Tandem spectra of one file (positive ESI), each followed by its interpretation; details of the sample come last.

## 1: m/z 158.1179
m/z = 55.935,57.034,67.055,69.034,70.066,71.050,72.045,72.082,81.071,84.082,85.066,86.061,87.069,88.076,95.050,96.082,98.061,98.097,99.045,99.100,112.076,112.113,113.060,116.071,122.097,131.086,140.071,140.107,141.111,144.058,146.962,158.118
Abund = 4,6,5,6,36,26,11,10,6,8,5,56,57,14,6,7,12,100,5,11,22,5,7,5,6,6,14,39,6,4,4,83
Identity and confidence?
Likely formula C8H15NO2 ([M+H]+, ion C8H16NO2+). RT 3.7 min.
Peaks:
57.034 C3H5O+
67.055 C5H7+ (loss of C3H9NO2)
69.034 C4H5O+ (loss of C4H11NO)
70.066 C4H8N+ (loss of C4H8O2)
71.050 C4H7O+ (loss of C4H9NO)
72.045 C3H6NO+ (loss of C5H10O)
72.082 C4H10N+ (loss of C4H6O2)
81.071 C6H9+ (loss of C2H7NO2)
84.082 C5H10N+ (loss of C3H6O2)
85.066 C5H9O+ (loss of C3H7NO)
86.061 C4H8NO+ (loss of C4H8O)
88.076 C4H10NO+ (loss of C4H6O)
95.050 C6H7O+ (loss of C2H9NO)
96.082 C6H10N+ (loss of C2H6O2)
98.061 C5H8NO+ (loss of C3H8O)
98.097 C6H12N+ (loss of C2H4O2)
99.045 C5H7O2+ (loss of C3H9N)
112.076 C6H10NO+ (loss of C2H6O)
112.113 C7H14N+ (loss of CH2O2)
113.060 C6H9O2+ (loss of C2H7N)
116.071 C5H10NO2+ (loss of C3H6)
122.097 C8H12N+ (loss of 2 H2O)
140.107 C8H14NO+ (loss of H2O)
158.118 precursor

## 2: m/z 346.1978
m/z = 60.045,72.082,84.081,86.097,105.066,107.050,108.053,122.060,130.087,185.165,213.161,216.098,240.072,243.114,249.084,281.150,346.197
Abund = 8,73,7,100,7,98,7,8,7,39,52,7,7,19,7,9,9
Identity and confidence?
Likely formula C15H27N3O6 ([M+H]+, ion C15H28N3O6+). RT 3.7 min.
Peaks:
60.045 C2H6NO+
72.082 C4H10N+
84.081 C5H10N+
86.097 C5H12N+
105.066 C3H9N2O2+
107.050 C7H7O+
122.060 C7H8NO+
130.087 C6H12NO2+
185.165 C10H21N2O+
213.161 C11H21N2O2+
243.114 C14H15N2O2+
346.197 precursor

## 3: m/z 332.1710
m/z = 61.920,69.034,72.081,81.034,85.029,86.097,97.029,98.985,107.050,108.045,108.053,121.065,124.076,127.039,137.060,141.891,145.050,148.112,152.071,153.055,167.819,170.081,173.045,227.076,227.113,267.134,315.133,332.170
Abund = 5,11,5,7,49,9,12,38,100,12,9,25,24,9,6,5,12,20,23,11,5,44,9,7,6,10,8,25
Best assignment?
The ion is C15H26NO7+. RT 3.7 min.
Peaks:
69.034 C4H5O+
81.034 C5H5O+
85.029 C4H5O2+
97.029 C5H5O2+
107.050 C7H7O+
121.065 C8H9O+
127.039 C6H7O3+
137.060 C8H9O2+
145.050 C6H9O4+
152.071 C8H10NO2+
153.055 C8H9O3+
170.081 C8H12NO3+
173.045 C7H9O5+
227.113 C8H19O7+
332.170 precursor

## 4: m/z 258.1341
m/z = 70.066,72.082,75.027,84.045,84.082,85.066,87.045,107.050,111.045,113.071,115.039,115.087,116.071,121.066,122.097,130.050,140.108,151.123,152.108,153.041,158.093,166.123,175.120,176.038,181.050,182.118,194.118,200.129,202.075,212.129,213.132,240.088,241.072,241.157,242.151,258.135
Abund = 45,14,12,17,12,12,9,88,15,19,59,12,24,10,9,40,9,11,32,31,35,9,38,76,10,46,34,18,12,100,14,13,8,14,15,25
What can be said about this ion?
Likely formula C12H19NO5 ([M+H]+, ion C12H20NO5+). RT 3.7 min.
Peaks:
70.066 C4H8N+
72.082 C4H10N+
84.045 C4H6NO+
84.082 C5H10N+
85.066 C5H9O+
87.045 C4H7O2+
107.050 C7H7O+
111.045 C6H7O2+
115.039 C5H7O3+
116.071 C5H10NO2+
121.066 C8H9O+
122.097 C8H12N+
130.050 C5H8NO3+
140.108 C8H14NO+
152.108 C9H14NO+
166.123 C10H16NO+ (loss of C2H4O4)
181.050 C9H9O4+ (loss of C3H11NO)
182.118 C10H16NO2+ (loss of C2H4O3)
194.118 C11H16NO2+ (loss of CH2O2 + H2O)
200.129 C10H18NO3+ (loss of C2H2O2)
212.129 C11H18NO3+ (loss of CH2O2)
258.135 precursor
Ranked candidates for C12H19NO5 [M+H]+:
2-(cyclohexanecarbonylamino)pentanedioic acid, O=C(O)CCC(NC(=O)C1CCCCC1)C(=O)O 0.12
something else 0.88

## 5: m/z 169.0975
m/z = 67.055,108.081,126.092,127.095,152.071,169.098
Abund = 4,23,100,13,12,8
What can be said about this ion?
The ion is C8H13N2O2+. RT 3.7 min.
Peaks:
67.055 C5H7+
108.081 C7H10N+ (loss of CH3NO2)
126.092 C7H12NO+ (loss of HNCO)
152.071 C8H10NO2+ (loss of NH3)
169.098 precursor

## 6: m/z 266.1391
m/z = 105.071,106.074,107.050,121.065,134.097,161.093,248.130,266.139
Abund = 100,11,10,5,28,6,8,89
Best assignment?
The ion is C14H20NO4+. RT 3.7 min.
Peaks:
105.071 C8H9+
107.050 C7H7O+
121.065 C8H9O+
134.097 C9H12N+
248.130 C14H18NO3+ (loss of H2O)
266.139 precursor

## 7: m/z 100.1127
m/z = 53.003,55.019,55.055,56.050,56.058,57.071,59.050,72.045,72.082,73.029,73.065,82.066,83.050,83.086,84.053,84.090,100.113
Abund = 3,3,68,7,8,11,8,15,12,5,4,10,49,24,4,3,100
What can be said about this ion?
Likely formula C6H13N ([M+H]+, ion C6H14N+). RT 3.7 min.
Peaks:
55.055 C4H7+ (loss of C2H7N)
56.050 C3H6N+ (loss of C3H8)
57.071 C4H9+ (loss of C2H5N)
72.082 C4H10N+ (loss of C2H4)
83.086 C6H11+ (loss of NH3)
100.113 precursor

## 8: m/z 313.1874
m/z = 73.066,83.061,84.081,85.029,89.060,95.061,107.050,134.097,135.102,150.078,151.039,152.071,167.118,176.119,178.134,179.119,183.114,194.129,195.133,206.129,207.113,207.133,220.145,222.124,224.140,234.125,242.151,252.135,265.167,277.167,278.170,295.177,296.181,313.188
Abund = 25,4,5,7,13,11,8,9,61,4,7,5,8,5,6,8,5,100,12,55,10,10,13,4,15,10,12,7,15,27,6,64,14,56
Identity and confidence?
Tentative composition C14H25N4O4+. RT 3.7 min.
Peaks:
73.066 C4H9O+
83.061 C4H7N2+
84.081 C5H10N+
85.029 C4H5O2+
95.061 C5H7N2+
107.050 C7H7O+
134.097 C9H12N+
135.102 C6H15O3+
150.078 C5H12NO4+
151.039 C8H7O3+
152.071 C8H10NO2+
167.118 C9H15N2O+
176.119 C10H14N3+
178.134 C10H16N3+
179.119 C10H15N2O+
183.114 C9H15N2O2+
194.129 C10H16N3O+
206.129 C11H16N3O+
207.113 C11H15N2O2+
220.145 C12H18N3O+ (loss of C2H7NO3)
222.124 C11H16N3O2+ (loss of C3H9NO2)
224.140 C11H18N3O2+ (loss of C3H7NO2)
234.125 C12H16N3O2+ (loss of C2H9NO2)
242.151 C11H20N3O3+ (loss of C3H5NO)
252.135 C12H18N3O3+ (loss of C2H7NO)
265.167 C13H21N4O2+ (loss of CH4O2)
277.167 C14H21N4O2+ (loss of 2 H2O)
295.177 C14H23N4O3+ (loss of H2O)
313.188 precursor

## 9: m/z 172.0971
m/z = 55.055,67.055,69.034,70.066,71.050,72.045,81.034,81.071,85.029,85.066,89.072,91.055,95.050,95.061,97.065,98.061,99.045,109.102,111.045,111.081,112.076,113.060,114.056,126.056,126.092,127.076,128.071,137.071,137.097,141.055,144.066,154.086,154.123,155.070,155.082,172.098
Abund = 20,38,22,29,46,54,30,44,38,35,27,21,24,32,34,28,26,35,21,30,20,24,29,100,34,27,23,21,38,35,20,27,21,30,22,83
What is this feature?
The ion is C8H14NO3+. RT 3.7 min.
Peaks:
55.055 C4H7+
67.055 C5H7+
69.034 C4H5O+
70.066 C4H8N+
71.050 C4H7O+
72.045 C3H6NO+
81.034 C5H5O+ (loss of C3H9NO2)
81.071 C6H9+ (loss of C2H5NO3)
85.029 C4H5O2+ (loss of C4H9NO)
85.066 C5H9O+ (loss of C3H5NO2)
91.055 C7H7+ (loss of CH7NO3)
95.050 C6H7O+ (loss of C2H7NO2)
97.065 C6H9O+ (loss of C2H5NO2)
98.061 C5H8NO+ (loss of C3H6O2)
99.045 C5H7O2+ (loss of C3H7NO)
111.045 C6H7O2+ (loss of C2H7NO)
111.081 C7H11O+ (loss of CH3NO2)
112.076 C6H10NO+ (loss of C2H4O2)
113.060 C6H9O2+ (loss of C2H5NO)
114.056 C5H8NO2+ (loss of C3H6O)
126.056 C6H8NO2+ (loss of C2H6O)
126.092 C7H12NO+ (loss of CH2O2)
127.076 C7H11O2+ (loss of CH3NO)
128.071 C6H10NO2+ (loss of C2H4O)
141.055 C7H9O3+ (loss of CH5N)
144.066 C6H10NO3+ (loss of C2H4)
154.086 C8H12NO2+ (loss of H2O)
155.070 C8H11O3+ (loss of NH3)
172.098 precursor

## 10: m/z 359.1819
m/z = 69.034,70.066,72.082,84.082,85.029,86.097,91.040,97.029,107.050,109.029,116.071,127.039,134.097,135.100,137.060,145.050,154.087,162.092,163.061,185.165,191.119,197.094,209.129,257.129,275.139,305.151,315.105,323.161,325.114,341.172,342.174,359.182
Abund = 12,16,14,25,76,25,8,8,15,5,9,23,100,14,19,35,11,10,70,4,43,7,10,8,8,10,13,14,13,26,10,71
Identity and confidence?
Likely formula C16H26N2O7 ([M+H]+, ion C16H27N2O7+). RT 3.8 min.
Peaks:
69.034 C4H5O+
70.066 C4H8N+
72.082 C4H10N+
84.082 C5H10N+
85.029 C4H5O2+
86.097 C5H12N+
91.040 C3H7O3+
97.029 C5H5O2+
107.050 C7H7O+
109.029 C6H5O2+
116.071 C5H10NO2+
127.039 C6H7O3+
134.097 C9H12N+
137.060 C8H9O2+
145.050 C6H9O4+
154.087 C8H12NO2+
162.092 C10H12NO+
163.061 C6H11O5+
185.165 C10H21N2O+
191.119 C11H15N2O+
197.094 C9H13N2O3+
209.129 C11H17N2O2+
305.151 C16H21N2O4+ (loss of 3 H2O)
323.161 C16H23N2O5+ (loss of 2 H2O)
341.172 C16H25N2O6+ (loss of H2O)
359.182 precursor

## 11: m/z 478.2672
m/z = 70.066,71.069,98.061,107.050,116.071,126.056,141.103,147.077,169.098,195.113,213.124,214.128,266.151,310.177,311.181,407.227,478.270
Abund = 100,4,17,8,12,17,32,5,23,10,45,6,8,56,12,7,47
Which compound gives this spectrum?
Likely formula C23H35N5O6 ([M+H]+, ion C23H36N5O6+). Class: Polypeptides. RT 3.8 min.
Peaks:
70.066 C4H8N+
98.061 C5H8NO+
107.050 C7H7O+
116.071 C5H10NO2+
126.056 C6H8NO2+
141.103 C7H13N2O+
147.077 C5H11N2O3+
169.098 C8H13N2O2+
195.113 C10H15N2O2+
213.124 C10H17N2O3+
266.151 C13H20N3O3+
310.177 C15H24N3O4+
478.270 precursor
Ranked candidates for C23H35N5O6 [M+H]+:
CC(N)C(=O)N1CCCC1C(=O)N1CCCC1C(=O)N1CCCC1C(=O)N1CCCC1C(=O)O 0.52
something else 0.48

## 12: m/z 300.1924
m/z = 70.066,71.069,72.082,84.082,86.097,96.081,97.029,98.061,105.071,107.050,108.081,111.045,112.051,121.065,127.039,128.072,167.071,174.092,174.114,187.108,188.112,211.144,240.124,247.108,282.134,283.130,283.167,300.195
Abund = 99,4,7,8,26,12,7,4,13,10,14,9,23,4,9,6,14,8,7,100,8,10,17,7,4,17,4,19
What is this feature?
Likely formula C14H25N3O4 ([M+H]+, ion C14H26N3O4+). RT 3.8 min.
Peaks:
70.066 C4H8N+
72.082 C4H10N+
84.082 C5H10N+
86.097 C5H12N+
96.081 C6H10N+
97.029 C5H5O2+
98.061 C5H8NO+
105.071 C8H9+
107.050 C7H7O+
108.081 C7H10N+
111.045 C6H7O2+
112.051 C4H6N3O+
121.065 C8H9O+
127.039 C6H7O3+
128.072 C6H10NO2+
167.071 C9H11O3+
174.092 C11H12NO+
174.114 C8H16NO3+
187.108 C8H15N2O3+
211.144 C11H19N2O2+ (loss of C3H7NO2)
240.124 C12H18NO4+ (loss of C2H8N2)
283.167 C14H23N2O4+ (loss of NH3)
300.195 precursor

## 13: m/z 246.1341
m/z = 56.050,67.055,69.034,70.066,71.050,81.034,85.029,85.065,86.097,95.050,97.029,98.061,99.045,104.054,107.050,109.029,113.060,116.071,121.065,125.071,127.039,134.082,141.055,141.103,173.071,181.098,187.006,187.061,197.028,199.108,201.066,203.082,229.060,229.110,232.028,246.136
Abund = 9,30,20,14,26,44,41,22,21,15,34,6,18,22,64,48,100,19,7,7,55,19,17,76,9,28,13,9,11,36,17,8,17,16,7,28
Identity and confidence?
The ion is C11H20NO5+. This ion alone may not settle the call. RT 3.8 min.
Peaks:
56.050 C3H6N+
67.055 C5H7+
69.034 C4H5O+
70.066 C4H8N+
71.050 C4H7O+
81.034 C5H5O+
85.029 C4H5O2+
85.065 C5H9O+
86.097 C5H12N+
95.050 C6H7O+
97.029 C5H5O2+
98.061 C5H8NO+
99.045 C5H7O2+
107.050 C7H7O+
109.029 C6H5O2+
113.060 C6H9O2+
116.071 C5H10NO2+
121.065 C8H9O+
127.039 C6H7O3+
134.082 C5H12NO3+
141.055 C7H9O3+
187.061 C8H11O5+ (loss of C3H9N)
246.136 precursor

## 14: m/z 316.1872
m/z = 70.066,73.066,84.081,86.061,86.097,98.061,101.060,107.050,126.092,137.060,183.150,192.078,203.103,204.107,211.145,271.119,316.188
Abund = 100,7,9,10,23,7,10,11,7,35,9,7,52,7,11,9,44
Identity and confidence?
Likely formula C14H25N3O5 ([M+H]+, ion C14H26N3O5+). RT 3.8 min.
Peaks:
70.066 C4H8N+
73.066 C4H9O+
84.081 C5H10N+
86.061 C4H8NO+
86.097 C5H12N+
98.061 C5H8NO+
101.060 C5H9O2+
107.050 C7H7O+
126.092 C7H12NO+
137.060 C8H9O2+
183.150 C10H19N2O+
203.103 C8H15N2O4+
211.145 C11H19N2O2+
316.188 precursor

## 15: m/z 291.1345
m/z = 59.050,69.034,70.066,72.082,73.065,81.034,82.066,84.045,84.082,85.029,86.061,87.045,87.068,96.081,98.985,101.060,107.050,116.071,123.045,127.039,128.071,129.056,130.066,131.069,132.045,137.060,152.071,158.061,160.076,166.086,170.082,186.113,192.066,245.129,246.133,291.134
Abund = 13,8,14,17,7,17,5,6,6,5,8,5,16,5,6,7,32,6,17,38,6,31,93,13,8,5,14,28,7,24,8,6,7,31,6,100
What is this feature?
The ion is C15H19N2O4+. RT 3.8 min.
Peaks:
59.050 C3H7O+
69.034 C4H5O+
70.066 C4H8N+
72.082 C4H10N+
73.065 C4H9O+
81.034 C5H5O+
82.066 C5H8N+
84.045 C4H6NO+
84.082 C5H10N+
85.029 C4H5O2+
86.061 C4H8NO+
87.045 C4H7O2+
96.081 C6H10N+
101.060 C5H9O2+
107.050 C7H7O+
116.071 C5H10NO2+
123.045 C7H7O2+
127.039 C6H7O3+
128.071 C6H10NO2+
129.056 C6H9O3+
130.066 C9H8N+
132.045 C8H6NO+
137.060 C8H9O2+
152.071 C8H10NO2+
158.061 C10H8NO+
160.076 C10H10NO+
166.086 C9H12NO2+
170.082 C8H12NO3+
186.113 C9H16NO3+
192.066 C10H10NO3+ (loss of C5H9NO)
245.129 C14H17N2O2+ (loss of CH2O2)
291.134 precursor

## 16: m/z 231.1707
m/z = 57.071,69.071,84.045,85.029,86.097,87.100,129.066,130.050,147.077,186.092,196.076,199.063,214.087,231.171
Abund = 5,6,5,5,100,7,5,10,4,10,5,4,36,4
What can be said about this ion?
Likely formula C11H22N2O3 ([M+H]+, ion C11H23N2O3+). RT 3.8 min.
Peaks:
57.071 C4H9+
69.071 C5H9+
84.045 C4H6NO+
85.029 C4H5O2+
86.097 C5H12N+
129.066 C5H9N2O2+
130.050 C5H8NO3+
147.077 C5H11N2O3+ (loss of C6H12)
231.171 precursor

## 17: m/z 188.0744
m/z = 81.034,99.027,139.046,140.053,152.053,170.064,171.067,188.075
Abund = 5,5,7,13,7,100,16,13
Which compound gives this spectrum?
The ion is C8H14NO2S+. RT 3.8 min.
Peaks:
81.034 C5H5O+
99.027 C5H7S+ (loss of C3H7NO2)
140.053 C7H10NS+ (loss of CH4O2)
152.053 C8H10NS+ (loss of 2 H2O)
170.064 C8H12NOS+ (loss of H2O)
188.075 precursor

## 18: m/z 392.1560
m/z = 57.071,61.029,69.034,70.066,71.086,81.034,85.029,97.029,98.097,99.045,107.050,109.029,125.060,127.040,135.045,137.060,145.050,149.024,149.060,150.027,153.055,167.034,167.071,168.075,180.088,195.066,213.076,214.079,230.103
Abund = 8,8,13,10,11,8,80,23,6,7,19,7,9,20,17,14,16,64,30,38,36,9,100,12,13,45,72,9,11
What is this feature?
Likely formula C16H22O10 ([M+NH4]+, ion C16H26NO10+). RT 3.8 min.
Peaks:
57.071 C4H9+
61.029 C2H5O2+
69.034 C4H5O+
71.086 C5H11+
81.034 C5H5O+
85.029 C4H5O2+
97.029 C5H5O2+
99.045 C5H7O2+
107.050 C7H7O+
109.029 C6H5O2+
125.060 C7H9O2+
127.040 C6H7O3+
135.045 C8H7O2+
137.060 C8H9O2+
145.050 C6H9O4+
149.024 C8H5O3+
149.060 C9H9O2+
153.055 C8H9O3+
167.034 C8H7O4+
167.071 C9H11O3+
180.088 C6H14NO5+
195.066 C10H11O4+
213.076 C10H13O5+
230.103 C10H16NO5+

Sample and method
Source: Cyrtopodium glutiniferum
MS platform: Q Exactive Plus
Preparation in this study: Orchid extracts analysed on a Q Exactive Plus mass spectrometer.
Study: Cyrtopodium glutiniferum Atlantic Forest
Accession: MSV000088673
